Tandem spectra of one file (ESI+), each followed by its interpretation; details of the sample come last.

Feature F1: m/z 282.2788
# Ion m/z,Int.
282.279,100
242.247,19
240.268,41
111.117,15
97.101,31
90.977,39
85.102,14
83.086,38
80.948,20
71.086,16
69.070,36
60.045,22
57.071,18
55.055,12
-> The ion is C18H36NO+. (p = 1.00). Elutes at 6.1 min.
Annotated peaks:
55.055 C4H7+
57.071 C4H9+
60.045 C2H6NO+
69.070 C5H9+
71.086 C5H11+
83.086 C6H11+
85.102 C6H13+
97.101 C7H13+
111.117 C8H15+
240.268 C16H34N+
242.247 C15H32NO+
282.279 precursor

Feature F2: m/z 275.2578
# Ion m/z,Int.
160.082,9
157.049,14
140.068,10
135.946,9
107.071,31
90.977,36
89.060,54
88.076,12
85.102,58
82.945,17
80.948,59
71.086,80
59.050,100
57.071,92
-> C16H35O3+; most likely C16H34O3 as [M+H]+. No structure assigned. (p = 0.99). Elutes at 6.1 min.
Annotated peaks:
57.071 C4H9+
59.050 C3H7O+
71.086 C5H11+
85.102 C6H13+
107.071 C4H11O3+
Ranked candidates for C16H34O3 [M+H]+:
1-(1-decoxypropan-2-yloxy)propan-2-ol, CCCCCCCCCCOCC(C)OCC(C)O, p=0.36
2-(2-dodecoxyethoxy)ethanol, CCCCCCCCCCCCOCCOCCO, p=0.08
2-(2-decoxypropoxy)propan-1-ol, CCCCCCCCCCOC(C)COC(C)CO, p=0.04
something else, p=0.52

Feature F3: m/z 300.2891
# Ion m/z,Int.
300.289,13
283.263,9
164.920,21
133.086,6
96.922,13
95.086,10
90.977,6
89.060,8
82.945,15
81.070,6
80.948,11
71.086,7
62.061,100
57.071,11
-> Lipid: NAE 16:0 (C18H37NO2, [M+H]+). Elutes at 6.1 min.
Annotated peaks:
57.071 C4H9+
62.061 C2H8NO+
71.086 C5H11+
81.070 C6H9+
95.086 C7H11+
283.263 C18H35O2+
300.289 precursor

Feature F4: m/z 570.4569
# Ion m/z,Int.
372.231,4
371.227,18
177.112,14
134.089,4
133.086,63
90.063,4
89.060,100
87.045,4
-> C29H64NO9+; most likely C29H60O9 as [M+NH4]+. No structure assigned. Class: Organooxygen compounds. (p = 0.96). Elutes at 6.1 min.
Annotated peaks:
87.045 C4H7O2+
89.060 C4H9O2+
133.086 C6H13O3+
177.112 C8H17O4+
371.227 C16H35O9+
Ranked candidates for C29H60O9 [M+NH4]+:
CCCCCCCCCCCC(C)OCCOCCOCCOCCOCCOCCOCCOCCO, p=0.26
CCCCCCCCCCCCCOCCOCCOCCOCCOCCOCCOCCOCCO, p=0.14
CCCCCCCCCCC(CC)OCCOCCOCCOCCOCCOCCOCCOCCO (in silico), p=0.04
CCCCCCC(CCCCCC)OCCOCCOCCOCCOCCOCCOCCOCCO (in silico), p=0.03
something else, p=0.53

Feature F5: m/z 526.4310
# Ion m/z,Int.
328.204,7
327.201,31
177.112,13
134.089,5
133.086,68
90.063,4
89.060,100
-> C27H60NO8+; most likely C27H56O8 as [M+NH4]+. No structure assigned. (p = 0.98). Elutes at 6.2 min.
Annotated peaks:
327.201 C14H31O8+
Ranked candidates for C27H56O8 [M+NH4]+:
CCCCCCCCCCCCCOCCOCCOCCOCCOCCOCCOCCO, p=0.19
CCCCCCCCCCCC(C)OCCOCCOCCOCCOCCOCCOCCO (in silico), p=0.10
something else, p=0.71

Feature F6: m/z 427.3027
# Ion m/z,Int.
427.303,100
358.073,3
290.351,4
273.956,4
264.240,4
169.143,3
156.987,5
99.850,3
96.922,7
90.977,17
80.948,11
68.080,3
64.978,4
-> No confident match or formula. Elutes at 6.2 min.

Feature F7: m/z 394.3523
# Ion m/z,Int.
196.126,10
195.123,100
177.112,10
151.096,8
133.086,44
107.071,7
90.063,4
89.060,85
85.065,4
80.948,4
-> C21H48NO5+; most likely C21H44O5 as [M+NH4]+. No structure assigned. (p = 0.98). Elutes at 6.2 min.
Annotated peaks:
107.071 C4H11O3+
151.096 C6H15O4+
195.123 C8H19O5+
Ranked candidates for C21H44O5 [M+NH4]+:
2-[2-[2-(2-tridecoxyethoxy)ethoxy]ethoxy]ethanol, CCCCCCCCCCCCCOCCOCCOCCOCCO, p=0.13
2-[2-[2-(2-tridecan-7-yloxyethoxy)ethoxy]ethoxy]ethanol, CCCCCCC(CCCCCC)OCCOCCOCCOCCO, p=0.06
CCCCCCCCCCCC(C)OCCOCCOCCOCCO (in silico), p=0.04
something else, p=0.77

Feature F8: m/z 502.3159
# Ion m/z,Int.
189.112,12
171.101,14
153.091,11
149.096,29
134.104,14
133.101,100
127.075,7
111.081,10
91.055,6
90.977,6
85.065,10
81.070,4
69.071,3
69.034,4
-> C29H40O6, [M+NH4]+: CCCc1ccc(C2OC(C(O)CO)C3OC(c4ccc(CCC)cc4)OC(CCC)C3O2)cc1 or an isomer (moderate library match). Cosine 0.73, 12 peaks. Elutes at 6.2 min.
Annotated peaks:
85.065 C5H9O+
91.055 C7H7+
133.101 C10H13+
149.096 C10H13O+
153.091 C9H13O2+
171.101 C9H15O3+
189.112 C9H17O4+

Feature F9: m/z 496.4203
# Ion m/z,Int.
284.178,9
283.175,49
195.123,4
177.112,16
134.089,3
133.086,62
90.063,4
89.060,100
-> C26H58NO7+; most likely C26H54O7 as [M+NH4]+. No structure assigned. (p = 0.91). Elutes at 6.5 min.
Annotated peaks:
283.175 C12H27O7+
Ranked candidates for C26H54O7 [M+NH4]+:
3,6,9,12,15,18-Hexaoxadotriacontan-1-ol, CCCCCCCCCCCCCCOCCOCCOCCOCCOCCOCCO, p=0.30
CCCCCCCCCCCCC(C)OCCOCCOCCOCCOCCOCCO (in silico), p=0.07
something else, p=0.63

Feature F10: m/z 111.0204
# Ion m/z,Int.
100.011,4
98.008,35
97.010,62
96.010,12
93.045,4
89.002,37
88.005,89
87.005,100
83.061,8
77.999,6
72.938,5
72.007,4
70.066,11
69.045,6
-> No confident match or formula. Elutes at 6.6 min.

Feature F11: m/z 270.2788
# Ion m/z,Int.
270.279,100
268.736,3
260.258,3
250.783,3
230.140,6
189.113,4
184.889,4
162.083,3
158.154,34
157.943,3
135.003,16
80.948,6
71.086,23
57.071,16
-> C17H36NO+; most likely C17H35NO as [M+H]+. No structure assigned. (p = 0.95). Elutes at 6.6 min.
Annotated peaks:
57.071 C4H9+
71.086 C5H11+
158.154 C9H20NO+
270.279 precursor
Ranked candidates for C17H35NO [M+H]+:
N,N-bis(2-ethylhexyl)formamide, CCCCC(CC)CN(C=O)CC(CC)CCCC, p=0.24
N-octylnonanamide, CCCCCCCCNC(=O)CCCCCCCC, p=0.06
N,N-dioctylformamide, CCCCCCCCN(C=O)CCCCCCCC, p=0.04
something else, p=0.66

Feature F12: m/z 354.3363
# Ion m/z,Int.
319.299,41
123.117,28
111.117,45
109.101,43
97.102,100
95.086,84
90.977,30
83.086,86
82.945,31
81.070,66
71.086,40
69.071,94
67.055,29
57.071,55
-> The ion is C22H44NO2+. (p = 1.00). Elutes at 6.7 min.
Annotated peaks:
57.071 C4H9+
67.055 C5H7+
69.071 C5H9+
71.086 C5H11+
81.070 C6H9+
83.086 C6H11+
95.086 C7H11+
97.102 C7H13+
109.101 C8H13+
111.117 C8H15+
123.117 C9H15+
319.299 C22H39O+

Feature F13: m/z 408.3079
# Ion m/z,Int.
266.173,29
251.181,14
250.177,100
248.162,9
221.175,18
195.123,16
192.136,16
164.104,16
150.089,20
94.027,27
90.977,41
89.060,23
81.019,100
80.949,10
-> Unassigned. Elutes at 6.9 min.

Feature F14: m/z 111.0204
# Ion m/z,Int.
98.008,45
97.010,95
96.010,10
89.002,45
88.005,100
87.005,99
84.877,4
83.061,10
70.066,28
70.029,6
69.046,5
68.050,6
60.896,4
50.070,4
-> Not annotated. Elutes at 6.9 min.

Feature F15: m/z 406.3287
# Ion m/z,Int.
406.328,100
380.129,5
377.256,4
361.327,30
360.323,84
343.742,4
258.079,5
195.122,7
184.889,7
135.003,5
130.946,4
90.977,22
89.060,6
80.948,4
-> C23H45NNaO3+; most likely C23H45NO3 as [M+Na]+. No structure assigned. Another ion of the same compound would help confirm this. (p = 0.92). Elutes at 7.0 min.
Annotated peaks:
360.323 C22H43NNaO+
406.328 precursor

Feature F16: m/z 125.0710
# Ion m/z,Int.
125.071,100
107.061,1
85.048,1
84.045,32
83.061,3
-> The ion is C6H9N2O+. (p = 1.00). Elutes at 7.0 min.
Annotated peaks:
83.061 C4H7N2+
84.045 C4H6NO+
125.071 precursor

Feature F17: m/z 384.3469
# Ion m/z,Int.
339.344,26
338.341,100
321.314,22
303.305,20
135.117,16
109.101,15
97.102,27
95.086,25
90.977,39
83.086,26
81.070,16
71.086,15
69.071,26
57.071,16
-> C23H46NO3+; most likely C23H45NO3 as [M+H]+. No structure assigned. (p = 0.96). Elutes at 7.0 min.
Annotated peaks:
57.071 C4H9+
69.071 C5H9+
71.086 C5H11+
81.070 C6H9+
83.086 C6H11+
95.086 C7H11+
97.102 C7H13+
109.101 C8H13+
135.117 C10H15+
303.305 C22H39+
338.341 C22H44NO+

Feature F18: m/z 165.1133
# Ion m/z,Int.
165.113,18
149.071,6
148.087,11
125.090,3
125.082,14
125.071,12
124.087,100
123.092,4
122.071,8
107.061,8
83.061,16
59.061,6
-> The ion is C8H13N4+. (p = 1.00). Elutes at 7.3 min.
Annotated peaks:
59.061 C2H7N2+
83.061 C4H7N2+
107.061 C6H7N2+
122.071 C6H8N3+
124.087 C6H10N3+
125.082 C5H9N4+
148.087 C8H10N3+
165.113 precursor

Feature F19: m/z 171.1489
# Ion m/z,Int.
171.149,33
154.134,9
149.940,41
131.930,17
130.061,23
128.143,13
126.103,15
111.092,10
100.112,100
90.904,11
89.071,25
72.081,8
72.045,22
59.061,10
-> C9H19N2O+; most likely C9H18N2O as [M+H]+. No structure assigned. (p = 0.91). Elutes at 7.3 min.
Annotated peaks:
59.061 C2H7N2+
72.045 C3H6NO+
72.081 C4H10N+
89.071 C3H9N2O+
100.112 C6H14N+
111.092 C6H11N2+
128.143 C8H18N+
171.149 precursor

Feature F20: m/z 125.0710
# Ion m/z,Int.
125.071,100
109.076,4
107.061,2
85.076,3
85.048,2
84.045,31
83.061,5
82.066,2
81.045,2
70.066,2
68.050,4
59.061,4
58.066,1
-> The ion is C6H9N2O+. (p = 1.00). Elutes at 7.3 min.
Annotated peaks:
59.061 C2H7N2+
68.050 C4H6N+
70.066 C4H8N+
81.045 C4H5N2+
82.066 C5H8N+
83.061 C4H7N2+
84.045 C4H6NO+
107.061 C6H7N2+
125.071 precursor

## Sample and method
Species: Homo sapiens
Instrument: Q Exactive
Run details: material: blood plasma
Title: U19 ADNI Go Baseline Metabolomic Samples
Tags: plasma
MassIVE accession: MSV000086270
